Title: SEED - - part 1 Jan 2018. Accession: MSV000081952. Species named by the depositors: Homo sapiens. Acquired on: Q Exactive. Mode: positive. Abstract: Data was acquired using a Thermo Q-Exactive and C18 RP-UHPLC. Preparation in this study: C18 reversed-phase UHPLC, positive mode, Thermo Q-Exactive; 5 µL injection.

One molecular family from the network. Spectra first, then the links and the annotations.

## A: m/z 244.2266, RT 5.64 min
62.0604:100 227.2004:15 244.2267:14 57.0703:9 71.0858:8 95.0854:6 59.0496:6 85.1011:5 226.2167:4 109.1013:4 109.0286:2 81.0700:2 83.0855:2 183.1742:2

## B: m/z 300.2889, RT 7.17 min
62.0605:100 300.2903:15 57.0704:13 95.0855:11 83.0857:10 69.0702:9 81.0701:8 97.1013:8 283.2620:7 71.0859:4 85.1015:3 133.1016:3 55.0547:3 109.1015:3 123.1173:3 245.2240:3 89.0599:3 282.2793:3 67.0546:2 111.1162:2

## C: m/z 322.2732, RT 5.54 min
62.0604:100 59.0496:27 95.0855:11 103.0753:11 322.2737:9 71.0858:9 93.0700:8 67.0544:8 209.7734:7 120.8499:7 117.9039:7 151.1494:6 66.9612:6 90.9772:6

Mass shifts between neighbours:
C vs A: delta m/z 78.0466, +C6H6
B vs A: delta m/z 56.0623, +C4H8

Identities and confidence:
C: [M+H]+ of NAE 18:3, C20H35NO2 (rule-based lipid annotation).
A: [M+H]+, C14H29NO2, C(CCCCCC)CCCCC(=O)NCCO, N-lauroylethanolamine [level 2] The spectrum does not place double bonds or branches.
B: Level 2: Palmitoylethanolamide | C18H37NO2 | [M+H]+ | CCCCCCCCCCCCCCCC(=O)NCCO Lipid shorthand: NAE 16:0. The spectrum does not place double bonds or branches. (Organic acids and derivatives > Carboximidic acids and derivatives)
